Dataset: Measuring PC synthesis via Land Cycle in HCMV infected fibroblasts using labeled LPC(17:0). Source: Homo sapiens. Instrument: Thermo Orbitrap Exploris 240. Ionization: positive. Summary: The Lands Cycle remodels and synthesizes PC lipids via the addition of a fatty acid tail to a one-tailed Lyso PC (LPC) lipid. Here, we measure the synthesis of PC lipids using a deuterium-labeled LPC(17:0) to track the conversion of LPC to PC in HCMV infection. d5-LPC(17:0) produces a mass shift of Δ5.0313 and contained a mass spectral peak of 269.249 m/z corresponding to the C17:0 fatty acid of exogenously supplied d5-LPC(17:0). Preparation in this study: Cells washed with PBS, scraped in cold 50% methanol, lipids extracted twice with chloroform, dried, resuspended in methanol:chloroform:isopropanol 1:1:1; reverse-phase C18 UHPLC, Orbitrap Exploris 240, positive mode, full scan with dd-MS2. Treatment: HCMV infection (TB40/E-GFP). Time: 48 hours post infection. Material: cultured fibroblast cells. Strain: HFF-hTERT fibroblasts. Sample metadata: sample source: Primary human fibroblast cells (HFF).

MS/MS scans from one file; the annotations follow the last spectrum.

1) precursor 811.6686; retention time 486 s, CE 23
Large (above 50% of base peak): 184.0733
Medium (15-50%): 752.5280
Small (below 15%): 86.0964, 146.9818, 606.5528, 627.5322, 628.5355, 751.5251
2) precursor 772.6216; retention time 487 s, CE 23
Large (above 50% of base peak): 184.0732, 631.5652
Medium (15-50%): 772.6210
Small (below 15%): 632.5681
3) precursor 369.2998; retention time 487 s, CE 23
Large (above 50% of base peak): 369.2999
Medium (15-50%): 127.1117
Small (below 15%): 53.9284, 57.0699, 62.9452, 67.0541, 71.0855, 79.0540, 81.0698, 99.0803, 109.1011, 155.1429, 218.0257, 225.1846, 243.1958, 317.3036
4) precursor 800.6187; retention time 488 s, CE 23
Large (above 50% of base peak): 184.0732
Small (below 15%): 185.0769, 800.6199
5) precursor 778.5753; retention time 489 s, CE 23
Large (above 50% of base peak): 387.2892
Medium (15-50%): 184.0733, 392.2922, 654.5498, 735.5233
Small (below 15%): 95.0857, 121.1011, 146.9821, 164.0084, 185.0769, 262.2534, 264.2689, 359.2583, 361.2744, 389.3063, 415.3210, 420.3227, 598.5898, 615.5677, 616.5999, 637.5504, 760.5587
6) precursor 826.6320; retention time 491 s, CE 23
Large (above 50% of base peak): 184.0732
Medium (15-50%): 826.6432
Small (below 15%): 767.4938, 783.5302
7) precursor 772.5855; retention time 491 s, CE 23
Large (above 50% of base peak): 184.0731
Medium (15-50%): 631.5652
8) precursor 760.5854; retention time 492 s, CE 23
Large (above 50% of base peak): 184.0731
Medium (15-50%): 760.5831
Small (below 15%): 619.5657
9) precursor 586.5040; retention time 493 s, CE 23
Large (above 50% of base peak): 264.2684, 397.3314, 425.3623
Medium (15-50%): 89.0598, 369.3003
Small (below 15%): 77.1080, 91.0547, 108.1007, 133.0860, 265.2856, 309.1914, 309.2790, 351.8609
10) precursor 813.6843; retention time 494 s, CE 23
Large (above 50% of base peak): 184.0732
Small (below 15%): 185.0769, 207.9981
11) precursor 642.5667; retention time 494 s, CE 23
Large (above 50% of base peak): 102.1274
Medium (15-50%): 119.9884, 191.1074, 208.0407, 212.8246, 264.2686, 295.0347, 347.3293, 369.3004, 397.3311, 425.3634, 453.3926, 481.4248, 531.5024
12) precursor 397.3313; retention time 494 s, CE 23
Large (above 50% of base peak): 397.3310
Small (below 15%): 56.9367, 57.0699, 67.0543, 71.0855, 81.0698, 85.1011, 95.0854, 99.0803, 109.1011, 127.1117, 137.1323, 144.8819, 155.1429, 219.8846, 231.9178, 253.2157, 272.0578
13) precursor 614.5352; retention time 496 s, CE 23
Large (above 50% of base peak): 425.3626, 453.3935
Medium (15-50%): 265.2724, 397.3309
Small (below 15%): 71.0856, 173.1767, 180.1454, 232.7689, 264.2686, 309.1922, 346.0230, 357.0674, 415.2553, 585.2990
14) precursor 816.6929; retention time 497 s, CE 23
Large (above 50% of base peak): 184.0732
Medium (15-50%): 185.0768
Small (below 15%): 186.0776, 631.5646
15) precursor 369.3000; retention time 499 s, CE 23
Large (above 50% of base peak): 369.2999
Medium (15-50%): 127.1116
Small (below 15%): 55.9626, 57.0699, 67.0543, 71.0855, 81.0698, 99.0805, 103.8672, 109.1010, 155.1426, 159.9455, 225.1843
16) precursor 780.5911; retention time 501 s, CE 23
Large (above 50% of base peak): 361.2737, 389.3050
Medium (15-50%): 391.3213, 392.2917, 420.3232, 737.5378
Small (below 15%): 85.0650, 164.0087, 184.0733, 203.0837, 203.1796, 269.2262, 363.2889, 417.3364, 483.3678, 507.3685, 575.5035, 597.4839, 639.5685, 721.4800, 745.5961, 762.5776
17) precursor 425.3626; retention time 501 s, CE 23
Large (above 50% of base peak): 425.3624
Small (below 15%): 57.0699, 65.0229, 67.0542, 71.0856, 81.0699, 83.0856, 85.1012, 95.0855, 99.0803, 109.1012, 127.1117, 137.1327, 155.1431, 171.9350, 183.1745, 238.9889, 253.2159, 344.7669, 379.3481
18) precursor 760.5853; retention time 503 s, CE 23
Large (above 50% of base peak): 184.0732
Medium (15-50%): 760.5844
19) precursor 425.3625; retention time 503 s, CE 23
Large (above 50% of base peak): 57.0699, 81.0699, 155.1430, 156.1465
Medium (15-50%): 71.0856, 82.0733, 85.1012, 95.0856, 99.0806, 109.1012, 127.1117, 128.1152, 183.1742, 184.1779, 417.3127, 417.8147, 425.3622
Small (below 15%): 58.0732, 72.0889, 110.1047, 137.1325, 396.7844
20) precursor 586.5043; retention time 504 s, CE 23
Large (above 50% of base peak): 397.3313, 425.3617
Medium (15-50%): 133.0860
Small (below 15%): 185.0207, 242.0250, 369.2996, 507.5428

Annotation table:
1 (811.6686): [M+H]+ of SM 42:3;O2, C47H91N2O6P.
Peak formulas, by exact mass: 184.0733 C5H15NO4P+
2 (772.6216): [M+H]+ of PC O-36:2, C44H86NO7P. (p = 0.97).
Peak formulas, by exact mass: 772.6210 precursor | 631.5652 C41H75O4+ | 184.0732 C5H15NO4P+
3 (369.2998): The ion is C22H41O4+. Class: Fatty Acyls.
Peak formulas, by exact mass: 369.2999 precursor | 225.1846 C14H25O2+ | 155.1429 C10H19O+ | 127.1117 C8H15O+ | 109.1011 C8H13+ | 99.0803 C6H11O+ | 81.0698 C6H9+ | 67.0541 C5H7+ | 57.0699 C4H9+
4 (800.6187): Likely formula C45H86NO8P ([M+H]+, ion C45H87NO8P+). Class: Glycerophospholipids. (p = 0.97).
Peak formulas, by exact mass: 800.6199 precursor | 184.0732 C5H15NO4P+
5 (778.5753): The ion is C45H81NO7P+. Class: Glycerophospholipids. (p = 0.99).
Peak formulas, by exact mass: 392.2922 C20H43NO4P+ | 387.2892 C25H39O3+ | 359.2583 C23H35O3+ | 262.2534 C18H32N+ | 184.0733 C5H15NO4P+
6 (826.6320): The ion is C47H89NO8P+. Class: Glycerophospholipids.
Peak formulas, by exact mass: 184.0732 C5H15NO4P+
7 (772.5855): The ion is C43H83NO8P+. Class: Glycerophospholipids.
Peak formulas, by exact mass: 631.5652 C41H75O4+ | 184.0731 C5H15NO4P+
8 (760.5854): Likely formula C42H82NO8P ([M+H]+, ion C42H83NO8P+). Class: Glycerophospholipids.
Peak formulas, by exact mass: 760.5831 precursor | 184.0731 C5H15NO4P+
9 (586.5040): The ion is C34H68NO6+. Class: Glycerolipids. (p = 1.00).
Peak formulas, by exact mass: 425.3623 C26H49O4+ | 397.3314 C24H45O4+ | 369.3003 C22H41O4+ | 309.2790 C20H37O2+ | 264.2684 C18H34N+ | 91.0547 C7H7+
10 (813.6843): Likely formula C47H93N2O6P ([M+H]+, ion C47H94N2O6P+). Class: Sphingolipids.
Peak formulas, by exact mass: 184.0732 C5H15NO4P+
11 (642.5667): The ion is C38H76NO6+. Class: Glycerolipids. (p = 1.00).
Peak formulas, by exact mass: 481.4248 C30H57O4+ | 453.3926 C28H53O4+ | 425.3634 C26H49O4+ | 397.3311 C24H45O4+ | 369.3004 C22H41O4+ | 264.2686 C18H34N+ | 191.1074 C12H15O2+
12 (397.3313): The ion is C24H45O4+. Class: Fatty Acyls. May be an in-source fragment. (p = 0.99).
Peak formulas, by exact mass: 397.3310 precursor | 253.2157 C16H29O2+ | 155.1429 C10H19O+ | 137.1323 C10H17+ | 127.1117 C8H15O+ | 109.1011 C8H13+ | 99.0803 C6H11O+ | 95.0854 C7H11+ | 85.1011 C6H13+ | 81.0698 C6H9+ | 71.0855 C5H11+ | 67.0543 C5H7+ | 57.0699 C4H9+
13 (614.5352): Best ion formula, uncertain: C36H72NO6+.
Peak formulas, by exact mass: 453.3935 C28H53O4+ | 425.3626 C26H49O4+ | 397.3309 C24H45O4+ | 264.2686 C18H34N+ | 71.0856 C5H11+
14 (816.6929): No annotation.
15 (369.3000): The ion is C22H41O4+. Class: Fatty Acyls. May be an in-source fragment. (p = 1.00).
Peak formulas, by exact mass: 369.2999 precursor | 127.1116 C8H15O+ | 109.1010 C8H13+ | 99.0805 C6H11O+ | 81.0698 C6H9+ | 71.0855 C5H11+ | 67.0543 C5H7+ | 57.0699 C4H9+
16 (780.5911): The ion is C45H83NO7P+. Class: Glycerophospholipids. (p = 0.94).
Peak formulas, by exact mass: 762.5776 C45H81NO6P+ loss of H2O | 597.4839 C32H70O7P+ | 575.5035 C37H67O4+ | 420.3232 C22H47NO4P+ | 417.3364 C27H45O3+ | 392.2917 C20H43NO4P+ | 391.3213 C25H43O3+ | 389.3050 C25H41O3+ | 363.2889 C23H39O3+ | 361.2737 C23H37O3+ | 269.2262 C20H29+ | 203.1796 C15H23+ | 203.0837 C9H16O3P+ | 184.0733 C5H15NO4P+ | 85.0650 C5H9O+
17 (425.3626): The ion is C26H49O4+. May be an in-source fragment.
Peak formulas, by exact mass: 425.3624 precursor | 253.2159 C16H29O2+ | 183.1745 C12H23O+ | 155.1431 C10H19O+ | 137.1327 C10H17+ | 127.1117 C8H15O+ | 109.1012 C8H13+ | 99.0803 C6H11O+ | 95.0855 C7H11+ | 85.1012 C6H13+ | 83.0856 C6H11+ | 81.0699 C6H9+ | 71.0856 C5H11+ | 67.0542 C5H7+ | 65.0229 CH5O3+ | 57.0699 C4H9+
18 (760.5853): Likely formula C42H82NO8P ([M+H]+, ion C42H83NO8P+). Class: Glycerophospholipids. (p = 0.93).
Peak formulas, by exact mass: 760.5844 precursor | 184.0732 C5H15NO4P+
19 (425.3625): The ion is C26H49O4+. May be an in-source fragment.
Peak formulas, by exact mass: 425.3622 precursor | 183.1742 C12H23O+ | 155.1430 C10H19O+ | 137.1325 C10H17+ | 127.1117 C8H15O+ | 109.1012 C8H13+ | 99.0806 C6H11O+ | 95.0856 C7H11+ | 85.1012 C6H13+ | 81.0699 C6H9+ | 71.0856 C5H11+ | 57.0699 C4H9+
20 (586.5043): Likely formula C34H64O6 ([M+NH4]+, ion C34H68NO6+). Class: Glycerolipids. (p = 0.98).
Peak formulas, by exact mass: 425.3617 C26H49O4+ | 397.3313 C24H45O4+ | 369.2996 C22H41O4+
